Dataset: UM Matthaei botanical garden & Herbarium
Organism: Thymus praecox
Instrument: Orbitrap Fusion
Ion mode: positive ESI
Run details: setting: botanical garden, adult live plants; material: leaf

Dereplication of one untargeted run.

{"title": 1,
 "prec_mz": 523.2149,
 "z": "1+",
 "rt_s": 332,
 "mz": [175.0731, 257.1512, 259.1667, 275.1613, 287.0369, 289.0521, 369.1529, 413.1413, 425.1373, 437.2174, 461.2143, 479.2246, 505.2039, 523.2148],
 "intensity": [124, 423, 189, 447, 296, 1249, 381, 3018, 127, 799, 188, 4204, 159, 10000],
 "assignment": ["", "C15H22NaO2+", "C15H24NaO2+", "", "", "", "C16H26NaO8+", "C17H26NaO10+", "", "", "C23H34NaO8+ (loss of CH2O3)", "C23H36NaO9+ (loss of CO2)", "", "C24H36NaO11+ precursor"]}
Likely formula C24H36O11 ([M+Na]+, ion C24H36NaO11+). (p = 0.95)

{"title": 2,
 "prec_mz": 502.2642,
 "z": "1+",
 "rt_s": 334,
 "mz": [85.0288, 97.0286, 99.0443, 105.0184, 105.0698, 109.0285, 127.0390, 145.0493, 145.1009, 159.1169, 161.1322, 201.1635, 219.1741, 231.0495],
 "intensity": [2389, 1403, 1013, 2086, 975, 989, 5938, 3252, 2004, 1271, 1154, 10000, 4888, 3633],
 "assignment": ["C4H5O2+", "C5H5O2+", "C5H7O2+", "C3H5O4+", "C8H9+", "C6H5O2+", "C6H7O3+", "C6H9O4+", "C11H13+", "C12H15+", "C12H17+", "C15H21+", "C15H23O+", ""]}
Likely formula C24H36O10 ([M+NH4]+, ion C24H40NO10+). Class: Prenol lipids. (p = 0.98)

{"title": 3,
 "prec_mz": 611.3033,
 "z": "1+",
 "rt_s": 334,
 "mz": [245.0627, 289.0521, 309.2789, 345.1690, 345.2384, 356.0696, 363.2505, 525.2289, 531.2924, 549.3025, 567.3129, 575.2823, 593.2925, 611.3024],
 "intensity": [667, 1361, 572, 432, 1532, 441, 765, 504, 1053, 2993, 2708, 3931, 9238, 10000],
 "assignment": ["", "", "C20H37O2+", "C18H26NaO5+", "", "", "C20H36NaO4+", "", "C28H44NaO8+ (loss of CH4O4)", "", "", "", "C29H46NaO11+ (loss of H2O)", "C29H48NaO12+ precursor"]}
Likely formula C29H48O12 ([M+Na]+, ion C29H48NaO12+). Class: Prenol lipids. (p = 0.94)

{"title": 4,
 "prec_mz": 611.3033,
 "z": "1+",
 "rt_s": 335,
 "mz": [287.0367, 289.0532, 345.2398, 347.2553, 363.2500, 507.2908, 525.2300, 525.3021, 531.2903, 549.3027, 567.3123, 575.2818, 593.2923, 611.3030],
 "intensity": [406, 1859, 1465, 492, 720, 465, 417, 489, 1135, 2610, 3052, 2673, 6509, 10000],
 "assignment": ["", "C9H14NaO9+", "C20H34NaO3+", "C20H36NaO3+", "", "", "C24H38NaO11+ (loss of C5H10O)", "", "", "C28H46NaO9+ (loss of CH2O3)", "", "", "C29H46NaO11+ (loss of H2O)", "C29H48NaO12+ precursor"]}
Likely formula C29H48O12 ([M+Na]+, ion C29H48NaO12+). Class: Prenol lipids. (p = 0.94)

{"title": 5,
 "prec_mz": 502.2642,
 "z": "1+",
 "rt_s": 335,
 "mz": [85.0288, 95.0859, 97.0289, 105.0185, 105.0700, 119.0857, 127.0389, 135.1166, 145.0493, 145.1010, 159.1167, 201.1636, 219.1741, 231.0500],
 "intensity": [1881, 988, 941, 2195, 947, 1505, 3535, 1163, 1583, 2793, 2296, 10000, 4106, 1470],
 "assignment": ["C4H5O2+", "C7H11+", "C5H5O2+", "C3H5O4+", "C8H9+", "C9H11+", "C6H7O3+", "C10H15+", "C6H9O4+", "C11H13+", "C12H15+", "C15H21+", "C15H23O+", "C9H11O7+"]}
Likely formula C24H36O10 ([M+NH4]+, ion C24H40NO10+). Class: Prenol lipids. (p = 0.99)

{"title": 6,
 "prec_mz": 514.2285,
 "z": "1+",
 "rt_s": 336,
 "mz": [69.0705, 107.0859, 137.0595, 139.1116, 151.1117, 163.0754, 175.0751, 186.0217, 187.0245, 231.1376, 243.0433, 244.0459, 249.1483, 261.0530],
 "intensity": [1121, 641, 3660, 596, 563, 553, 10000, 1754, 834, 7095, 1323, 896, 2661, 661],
 "assignment": ["C5H9+", "C8H11+", "C8H9O2+", "C9H15O+", "C10H15O+", "C10H11O2+", "C11H11O2+", "", "", "C15H19O2+", "", "C9H10NO7+", "C15H21O3+", ""]}
Likely formula C24H32O11 ([M+NH4]+, ion C24H36NO11+). (p = 0.94)

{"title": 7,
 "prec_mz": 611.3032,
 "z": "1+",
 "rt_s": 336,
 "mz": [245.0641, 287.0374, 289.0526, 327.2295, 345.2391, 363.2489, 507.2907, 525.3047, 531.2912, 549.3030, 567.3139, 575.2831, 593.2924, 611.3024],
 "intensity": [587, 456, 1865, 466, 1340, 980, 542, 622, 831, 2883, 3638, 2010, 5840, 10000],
 "assignment": ["C8H14NaO7+", "C9H12NaO9+", "C9H14NaO9+", "C20H32NaO2+", "", "", "", "C26H46NaO9+ (loss of C3H2O3)", "", "C28H46NaO9+ (loss of CH2O3)", "C28H48NaO10+ (loss of CO2)", "", "C29H46NaO11+ (loss of H2O)", "C29H48NaO12+ precursor"]}
Likely formula C29H48O12 ([M+Na]+, ion C29H48NaO12+). Class: Prenol lipids. (p = 0.95)

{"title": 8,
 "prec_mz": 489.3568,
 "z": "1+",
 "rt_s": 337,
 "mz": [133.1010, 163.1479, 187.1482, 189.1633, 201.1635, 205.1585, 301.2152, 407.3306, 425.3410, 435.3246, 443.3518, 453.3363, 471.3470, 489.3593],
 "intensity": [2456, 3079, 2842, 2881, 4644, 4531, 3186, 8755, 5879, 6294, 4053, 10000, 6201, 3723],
 "assignment": ["C10H13+", "C12H19+", "C14H19+", "", "C15H21+", "C14H21O+", "", "C29H43O+ (loss of CH6O4)", "C29H45O2+ (loss of CH2O2 + H2O)", "", "C29H47O3+ (loss of CH2O2)", "C30H45O3+ (loss of 2 H2O)", "C30H47O4+ (loss of H2O)", "C30H49O5+ precursor"]}
The ion is C30H49O5+. (p = 1.00)

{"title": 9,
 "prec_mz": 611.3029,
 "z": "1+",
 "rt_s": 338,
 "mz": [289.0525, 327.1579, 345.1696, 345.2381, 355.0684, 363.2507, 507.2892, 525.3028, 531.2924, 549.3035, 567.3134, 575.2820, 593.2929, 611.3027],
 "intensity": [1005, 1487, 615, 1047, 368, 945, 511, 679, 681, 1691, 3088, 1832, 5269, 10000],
 "assignment": ["", "C18H24NaO4+", "C18H26NaO5+", "", "", "C20H36NaO4+", "", "C26H46NaO9+ (loss of C3H2O3)", "C28H44NaO8+ (loss of CH4O4)", "C28H46NaO9+ (loss of CH2O3)", "C28H48NaO10+ (loss of CO2)", "", "C29H46NaO11+ (loss of H2O)", "C29H48NaO12+ precursor"]}
Likely formula C29H48O12 ([M+Na]+, ion C29H48NaO12+). (p = 0.92)

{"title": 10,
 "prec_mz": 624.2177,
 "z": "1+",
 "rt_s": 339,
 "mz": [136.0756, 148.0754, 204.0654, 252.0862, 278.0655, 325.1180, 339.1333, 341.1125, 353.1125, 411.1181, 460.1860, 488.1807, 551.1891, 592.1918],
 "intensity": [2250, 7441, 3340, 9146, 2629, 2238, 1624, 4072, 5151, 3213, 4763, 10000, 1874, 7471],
 "assignment": ["C8H10NO+", "C9H10NO+", "C11H10NO3+", "", "C13H12NO6+", "C18H17N2O4+", "C16H21NO7+•", "C15H19NO8+•", "C16H19NO8+•", "C21H19N2O7+", "", "C24H28N2O9+•", "C28H29N3O9+•", "C30H30N3O10+ (loss of CH4O)"]}
Likely formula C31H33N3O11 ([M+H]+, ion C31H34N3O11+). Class: Carboxylic acids and derivatives. (p = 0.97)

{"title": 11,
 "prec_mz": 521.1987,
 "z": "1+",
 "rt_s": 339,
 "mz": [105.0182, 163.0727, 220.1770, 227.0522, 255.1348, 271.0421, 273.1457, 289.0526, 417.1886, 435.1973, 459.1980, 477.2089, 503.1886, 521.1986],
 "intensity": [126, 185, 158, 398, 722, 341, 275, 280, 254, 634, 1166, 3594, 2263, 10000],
 "assignment": ["", "C8H12NaO2+", "", "", "", "C9H12NaO8+", "", "C9H14NaO9+", "C21H30NaO7+", "", "", "C23H34NaO9+ (loss of CO2)", "C24H32NaO10+ (loss of H2O)", "C24H34NaO11+ precursor"]}
Likely formula C24H34O11 ([M+Na]+, ion C24H34NaO11+). (p = 0.93)

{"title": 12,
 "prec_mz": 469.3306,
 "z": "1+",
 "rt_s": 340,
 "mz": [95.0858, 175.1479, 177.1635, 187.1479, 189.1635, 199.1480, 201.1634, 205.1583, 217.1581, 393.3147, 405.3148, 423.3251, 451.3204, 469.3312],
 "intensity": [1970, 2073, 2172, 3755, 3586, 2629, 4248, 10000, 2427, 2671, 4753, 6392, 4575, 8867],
 "assignment": ["C7H11+", "C13H19+", "C13H21+", "C14H19+", "C14H21+", "C15H19+", "C15H21+", "C14H21O+", "", "C28H41O+ (loss of C2H4O3)", "C29H41O+ (loss of CH2O2 + H2O)", "", "C30H43O3+ (loss of H2O)", "C30H45O4+ precursor"]}
The ion is C30H45O4+. Class: Prenol lipids. (p = 1.00)

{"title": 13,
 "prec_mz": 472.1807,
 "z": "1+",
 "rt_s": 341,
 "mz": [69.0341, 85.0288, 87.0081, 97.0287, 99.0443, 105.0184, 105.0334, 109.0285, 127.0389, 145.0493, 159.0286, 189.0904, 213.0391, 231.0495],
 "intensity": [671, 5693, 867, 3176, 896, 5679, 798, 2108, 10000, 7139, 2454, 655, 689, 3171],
 "assignment": ["C4H5O+", "C4H5O2+", "C3H3O3+", "C5H5O2+", "C5H7O2+", "C3H5O4+", "C7H5O+", "C6H5O2+", "C6H7O3+", "C6H9O4+", "C6H7O5+", "", "C9H9O6+", "C9H11O7+"]}
Likely formula C21H26O11 ([M+NH4]+, ion C21H30NO11+). (p = 0.99)

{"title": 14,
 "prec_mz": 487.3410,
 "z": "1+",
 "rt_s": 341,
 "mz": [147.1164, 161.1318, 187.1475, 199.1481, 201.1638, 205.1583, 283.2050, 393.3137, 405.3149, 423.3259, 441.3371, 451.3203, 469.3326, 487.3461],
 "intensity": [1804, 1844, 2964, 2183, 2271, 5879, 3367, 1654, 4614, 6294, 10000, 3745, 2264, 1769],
 "assignment": ["C11H15+", "", "", "C15H19+", "C15H21+", "C14H21O+", "", "", "C29H41O+ (loss of CH6O4)", "C29H43O2+ (loss of CH2O2 + H2O)", "C29H45O3+ (loss of CH2O2)", "C30H43O3+ (loss of 2 H2O)", "C30H45O4+ (loss of H2O)", "C30H47O5+ precursor"]}
Likely formula C30H46O5 ([M+H]+, ion C30H47O5+). (p = 0.94)

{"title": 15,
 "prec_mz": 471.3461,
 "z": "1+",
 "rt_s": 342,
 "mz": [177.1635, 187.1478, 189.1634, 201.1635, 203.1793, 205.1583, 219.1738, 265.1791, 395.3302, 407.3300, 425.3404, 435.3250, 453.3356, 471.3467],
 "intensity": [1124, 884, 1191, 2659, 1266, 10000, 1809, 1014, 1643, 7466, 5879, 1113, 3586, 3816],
 "assignment": ["C13H21+", "C14H19+", "C14H21+", "C15H21+", "C15H23+", "C14H21O+", "", "", "", "", "", "", "C30H45O3+ (loss of H2O)", "C30H47O4+ precursor"]}
The ion is C30H47O4+. (p = 1.00).
Ranked candidates: euscaphic acid, CC1CCC2(C(=O)O)CCC3(C)C(=CCC4C5(C)CC(O)C(O)C(C)(C)C5CCC43C)C2C1(C)O as [M+H-H2O]+ 0.30; Goreishic acid I, CC1=C2C3=CCC4C5(C)CC(O)C(O)C(C)(C)C5CCC4(C)C3(C)CCC2(C(=O)O)CCC1C as [M+H]+ 0.04; 3-Oxopomolic acid, CC1CCC2(C(=O)O)CCC3(C)C(=CCC4C5(C)CCC(=O)C(C)(C)C5CCC43C)C2C1(C)O as [M+H]+ 0.03; something else 0.63

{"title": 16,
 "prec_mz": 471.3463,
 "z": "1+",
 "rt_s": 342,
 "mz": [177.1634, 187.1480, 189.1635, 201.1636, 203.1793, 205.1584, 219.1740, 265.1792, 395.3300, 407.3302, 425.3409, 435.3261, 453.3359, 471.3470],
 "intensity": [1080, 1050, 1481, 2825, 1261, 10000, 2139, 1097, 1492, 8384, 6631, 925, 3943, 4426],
 "assignment": ["C13H21+", "C14H19+", "C14H21+", "C15H21+", "C15H23+", "C14H21O+", "C15H23O+", "", "", "C29H43O+ (loss of CH2O2 + H2O)", "C29H45O2+ (loss of CH2O2)", "C30H43O2+ (loss of 2 H2O)", "C30H45O3+ (loss of H2O)", "C30H47O4+ precursor"]}
The ion is C30H47O4+. Class: Prenol lipids. (p = 1.00).
Ranked candidates: euscaphic acid, CC1CCC2(C(=O)O)CCC3(C)C(=CCC4C5(C)CC(O)C(O)C(C)(C)C5CCC43C)C2C1(C)O as [M+H-H2O]+ 0.30; Goreishic acid I, CC1=C2C3=CCC4C5(C)CC(O)C(O)C(C)(C)C5CCC4(C)C3(C)CCC2(C(=O)O)CCC1C as [M+H]+ 0.04; 3-Oxopomolic acid, CC1CCC2(C(=O)O)CCC3(C)C(=CCC4C5(C)CCC(=O)C(C)(C)C5CCC43C)C2C1(C)O as [M+H]+ 0.03; something else 0.63

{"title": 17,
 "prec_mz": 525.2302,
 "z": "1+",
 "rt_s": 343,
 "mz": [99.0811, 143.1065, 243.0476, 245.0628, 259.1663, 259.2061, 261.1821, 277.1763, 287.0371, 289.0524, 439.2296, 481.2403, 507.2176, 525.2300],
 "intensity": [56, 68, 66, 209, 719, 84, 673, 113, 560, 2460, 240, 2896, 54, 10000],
 "assignment": ["", "", "", "C8H14NaO7+", "", "", "C15H26NaO2+", "", "C9H12NaO9+", "", "C21H36NaO8+ (loss of C3H2O3)", "C23H38NaO9+ (loss of CO2)", "", "C24H38NaO11+ precursor"]}
Likely formula C24H38O11 ([M+Na]+, ion C24H38NaO11+). (p = 0.93)

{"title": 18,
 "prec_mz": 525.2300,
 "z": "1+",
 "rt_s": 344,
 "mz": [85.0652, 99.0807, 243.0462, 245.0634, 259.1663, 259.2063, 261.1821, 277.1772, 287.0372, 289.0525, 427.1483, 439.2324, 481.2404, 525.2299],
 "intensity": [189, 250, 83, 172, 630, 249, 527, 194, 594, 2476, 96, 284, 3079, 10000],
 "assignment": ["C5H9O+", "C6H11O+", "", "C8H14NaO7+", "", "C18H27O+", "", "C15H26NaO3+", "C9H12NaO9+", "", "", "C21H36NaO8+ (loss of C3H2O3)", "C23H38NaO9+ (loss of CO2)", "C24H38NaO11+ precursor"]}
Likely formula C24H38O11 ([M+Na]+, ion C24H38NaO11+). (p = 0.92)

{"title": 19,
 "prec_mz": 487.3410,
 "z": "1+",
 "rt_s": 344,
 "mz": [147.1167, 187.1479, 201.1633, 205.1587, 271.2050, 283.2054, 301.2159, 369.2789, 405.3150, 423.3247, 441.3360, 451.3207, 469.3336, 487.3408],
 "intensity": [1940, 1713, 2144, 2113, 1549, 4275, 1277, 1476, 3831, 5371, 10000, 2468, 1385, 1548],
 "assignment": ["C11H15+", "C14H19+", "C15H21+", "C14H21O+", "", "C20H27O+", "C20H29O2+", "C25H37O2+", "C29H41O+ (loss of CH6O4)", "", "C29H45O3+ (loss of CH2O2)", "C30H43O3+ (loss of 2 H2O)", "C30H45O4+ (loss of H2O)", "C30H47O5+ precursor"]}
Likely formula C30H46O5 ([M+H]+, ion C30H47O5+). (p = 0.95)

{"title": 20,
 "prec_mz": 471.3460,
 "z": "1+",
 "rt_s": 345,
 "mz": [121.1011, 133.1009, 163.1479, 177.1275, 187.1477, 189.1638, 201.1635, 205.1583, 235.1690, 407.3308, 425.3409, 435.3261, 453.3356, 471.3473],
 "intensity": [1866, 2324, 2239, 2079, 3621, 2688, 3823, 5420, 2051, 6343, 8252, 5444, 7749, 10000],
 "assignment": ["C9H13+", "C10H13+", "C12H19+", "C12H17O+", "C14H19+", "C14H21+", "C15H21+", "C14H21O+", "C15H23O2+", "C29H43O+ (loss of CH2O2 + H2O)", "C29H45O2+ (loss of CH2O2)", "C30H43O2+ (loss of 2 H2O)", "C30H45O3+ (loss of H2O)", "C30H47O4+ precursor"]}
The ion is C30H47O4+. Class: Prenol lipids. (p = 1.00)

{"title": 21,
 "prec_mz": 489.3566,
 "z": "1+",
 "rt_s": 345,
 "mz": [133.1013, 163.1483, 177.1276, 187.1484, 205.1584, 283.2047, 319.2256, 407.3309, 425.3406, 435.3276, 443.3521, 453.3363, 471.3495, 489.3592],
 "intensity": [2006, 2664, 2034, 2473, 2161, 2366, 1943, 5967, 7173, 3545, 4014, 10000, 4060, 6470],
 "assignment": ["C10H13+", "C12H19+", "C12H17O+", "C14H19+", "C14H21O+", "", "", "C29H43O+ (loss of CH6O4)", "", "C30H43O2+ (loss of 3 H2O)", "C29H47O3+ (loss of CH2O2)", "C30H45O3+ (loss of 2 H2O)", "C30H47O4+ (loss of H2O)", "C30H49O5+ precursor"]}
The ion is C30H49O5+. Class: Prenol lipids. (p = 1.00)

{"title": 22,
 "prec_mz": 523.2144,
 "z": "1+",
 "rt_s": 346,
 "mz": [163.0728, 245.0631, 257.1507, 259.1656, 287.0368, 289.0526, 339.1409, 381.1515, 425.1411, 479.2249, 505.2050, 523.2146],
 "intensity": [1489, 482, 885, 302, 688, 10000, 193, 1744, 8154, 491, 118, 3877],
 "assignment": ["C8H12NaO2+", "C8H14NaO7+", "", "", "", "C9H14NaO9+", "", "C17H26NaO8+", "", "C23H36NaO9+ (loss of CO2)", "", "C24H36NaO11+ precursor"]}
Likely formula C24H36O11 ([M+Na]+, ion C24H36NaO11+). (p = 0.95)

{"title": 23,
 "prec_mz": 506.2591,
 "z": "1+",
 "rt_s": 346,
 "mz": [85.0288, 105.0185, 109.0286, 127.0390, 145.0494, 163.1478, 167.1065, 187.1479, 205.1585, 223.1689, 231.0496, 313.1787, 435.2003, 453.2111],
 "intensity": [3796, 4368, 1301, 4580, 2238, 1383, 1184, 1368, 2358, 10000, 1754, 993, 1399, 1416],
 "assignment": ["C4H5O2+", "C3H5O4+", "C6H5O2+", "C6H7O3+", "C6H9O4+", "C12H19+", "C10H15O2+", "C14H19+", "C14H21O+", "C14H23O2+", "C9H11O7+", "", "", ""]}
Likely formula C23H36O11 ([M+NH4]+, ion C23H40NO11+). (p = 0.99)

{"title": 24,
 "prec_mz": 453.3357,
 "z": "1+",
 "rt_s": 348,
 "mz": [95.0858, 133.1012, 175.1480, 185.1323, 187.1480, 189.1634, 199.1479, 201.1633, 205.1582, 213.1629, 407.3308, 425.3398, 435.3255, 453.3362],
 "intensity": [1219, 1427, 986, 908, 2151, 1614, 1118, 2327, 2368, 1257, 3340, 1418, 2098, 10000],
 "assignment": ["C7H11+", "C10H13+", "C13H19+", "C14H17+", "C14H19+", "C14H21+", "C15H19+", "", "C14H21O+", "", "C29H43O+ (loss of CH2O2)", "", "C30H43O2+ (loss of H2O)", "C30H45O3+ precursor"]}
The ion is C30H45O3+. Class: Prenol lipids. (p = 1.00)

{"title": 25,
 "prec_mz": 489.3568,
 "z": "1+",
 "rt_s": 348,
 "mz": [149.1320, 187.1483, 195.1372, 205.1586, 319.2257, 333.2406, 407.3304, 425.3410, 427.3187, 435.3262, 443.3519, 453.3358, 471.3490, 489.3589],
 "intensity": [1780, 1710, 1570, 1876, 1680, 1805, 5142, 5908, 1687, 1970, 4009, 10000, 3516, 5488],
 "assignment": ["C11H17+", "C14H19+", "", "C14H21O+", "", "", "C29H43O+ (loss of CH6O4)", "C29H45O2+ (loss of CH2O2 + H2O)", "", "C30H43O2+ (loss of 3 H2O)", "C29H47O3+ (loss of CH2O2)", "C30H45O3+ (loss of 2 H2O)", "C30H47O4+ (loss of H2O)", "C30H49O5+ precursor"]}
The ion is C30H49O5+. (p = 1.00)

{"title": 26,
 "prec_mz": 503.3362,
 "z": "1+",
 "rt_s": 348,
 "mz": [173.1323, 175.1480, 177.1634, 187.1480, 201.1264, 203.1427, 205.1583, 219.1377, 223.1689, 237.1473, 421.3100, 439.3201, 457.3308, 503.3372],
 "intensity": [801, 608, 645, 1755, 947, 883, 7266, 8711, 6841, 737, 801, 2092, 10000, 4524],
 "assignment": ["C13H17+", "C13H19+", "C13H21+", "C14H19+", "", "C14H19O+", "C14H21O+", "C14H19O2+", "C14H23O2+", "", "C29H41O2+ (loss of CH6O4)", "C29H43O3+ (loss of CH2O2 + H2O)", "C29H45O4+ (loss of CH2O2)", "C30H47O6+ precursor"]}
The ion is C30H47O6+. (p = 0.93)

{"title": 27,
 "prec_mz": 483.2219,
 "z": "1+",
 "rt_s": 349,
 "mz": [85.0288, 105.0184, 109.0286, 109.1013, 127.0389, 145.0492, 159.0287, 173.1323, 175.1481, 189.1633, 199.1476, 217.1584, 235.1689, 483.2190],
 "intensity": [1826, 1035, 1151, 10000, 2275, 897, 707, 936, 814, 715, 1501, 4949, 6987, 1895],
 "assignment": ["C4H5O2+", "C3H5O4+", "C6H5O2+", "C8H13+", "C6H7O3+", "C6H9O4+", "C6H7O5+", "C13H17+", "C13H19+", "", "", "C15H21O+", "C15H23O2+", "C24H35O10+ precursor"]}
The ion is C24H35O10+. Class: Prenol lipids. (p = 0.97)

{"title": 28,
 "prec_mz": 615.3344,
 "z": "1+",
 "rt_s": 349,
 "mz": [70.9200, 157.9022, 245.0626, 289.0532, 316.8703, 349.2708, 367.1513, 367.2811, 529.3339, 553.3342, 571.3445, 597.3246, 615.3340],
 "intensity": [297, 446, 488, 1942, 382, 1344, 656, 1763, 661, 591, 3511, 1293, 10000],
 "assignment": ["", "", "", "C9H14NaO9+", "", "C20H38NaO3+", "", "", "", "C28H50NaO9+ (loss of CH2O3)", "C28H52NaO10+ (loss of CO2)", "C29H50NaO11+ (loss of H2O)", "C29H52NaO12+ precursor"]}
Likely formula C29H52O12 ([M+Na]+, ion C29H52NaO12+). (p = 0.90)

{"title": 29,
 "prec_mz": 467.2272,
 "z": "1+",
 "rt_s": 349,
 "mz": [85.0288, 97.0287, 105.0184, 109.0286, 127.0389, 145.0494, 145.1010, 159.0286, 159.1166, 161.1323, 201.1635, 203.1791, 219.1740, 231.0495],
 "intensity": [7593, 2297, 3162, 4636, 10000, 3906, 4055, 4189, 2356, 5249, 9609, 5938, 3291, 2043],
 "assignment": ["C4H5O2+", "C5H5O2+", "C3H5O4+", "C6H5O2+", "C6H7O3+", "C6H9O4+", "C11H13+", "C6H7O5+", "C12H15+", "C12H17+", "C15H21+", "C15H23+", "C15H23O+", ""]}
The ion is C24H35O9+. Class: Prenol lipids. (p = 0.99)

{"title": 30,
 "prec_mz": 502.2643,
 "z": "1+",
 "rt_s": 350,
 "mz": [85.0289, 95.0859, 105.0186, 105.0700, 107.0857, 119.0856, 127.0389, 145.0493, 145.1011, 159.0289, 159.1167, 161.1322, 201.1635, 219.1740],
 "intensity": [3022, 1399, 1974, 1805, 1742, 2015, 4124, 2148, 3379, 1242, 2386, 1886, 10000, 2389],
 "assignment": ["C4H5O2+", "C7H11+", "C3H5O4+", "C8H9+", "C8H11+", "C9H11+", "C6H7O3+", "C6H9O4+", "C11H13+", "C6H7O5+", "C12H15+", "C12H17+", "C15H21+", "C15H23O+"]}
Likely formula C24H36O10 ([M+NH4]+, ion C24H40NO10+). Class: Prenol lipids. (p = 0.99)

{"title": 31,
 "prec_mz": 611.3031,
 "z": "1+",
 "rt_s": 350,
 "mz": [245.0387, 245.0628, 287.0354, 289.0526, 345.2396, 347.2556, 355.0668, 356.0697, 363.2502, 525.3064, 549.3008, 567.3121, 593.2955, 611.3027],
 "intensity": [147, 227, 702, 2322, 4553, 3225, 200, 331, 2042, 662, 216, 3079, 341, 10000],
 "assignment": ["", "", "", "C9H14NaO9+", "C20H34NaO3+", "C20H36NaO3+", "", "", "C20H36NaO4+", "", "", "", "C29H46NaO11+ (loss of H2O)", "C29H48NaO12+ precursor"]}
Likely formula C29H48O12 ([M+Na]+, ion C29H48NaO12+). Class: Prenol lipids. (p = 0.97)

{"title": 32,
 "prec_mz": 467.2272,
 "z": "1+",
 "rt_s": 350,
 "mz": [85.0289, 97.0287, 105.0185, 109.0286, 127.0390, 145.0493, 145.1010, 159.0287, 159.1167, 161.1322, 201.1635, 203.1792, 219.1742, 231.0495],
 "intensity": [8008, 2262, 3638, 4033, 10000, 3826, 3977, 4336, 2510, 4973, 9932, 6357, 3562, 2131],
 "assignment": ["C4H5O2+", "C5H5O2+", "C3H5O4+", "C6H5O2+", "C6H7O3+", "C6H9O4+", "C11H13+", "C6H7O5+", "C12H15+", "C12H17+", "C15H21+", "C15H23+", "C15H23O+", "C9H11O7+"]}
The ion is C24H35O9+. (p = 0.93)

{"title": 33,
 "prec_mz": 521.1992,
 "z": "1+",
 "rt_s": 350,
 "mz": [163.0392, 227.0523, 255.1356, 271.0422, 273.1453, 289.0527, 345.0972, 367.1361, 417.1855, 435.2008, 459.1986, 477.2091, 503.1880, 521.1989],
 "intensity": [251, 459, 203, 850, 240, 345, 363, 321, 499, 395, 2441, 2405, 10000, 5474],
 "assignment": ["", "C8H12NaO6+", "", "C9H12NaO8+", "", "", "", "", "", "", "C23H32NaO8+ (loss of CH2O3)", "C23H34NaO9+ (loss of CO2)", "C24H32NaO10+ (loss of H2O)", "C24H34NaO11+ precursor"]}
Likely formula C24H34O11 ([M+Na]+, ion C24H34NaO11+). Class: Prenol lipids. (p = 0.97)
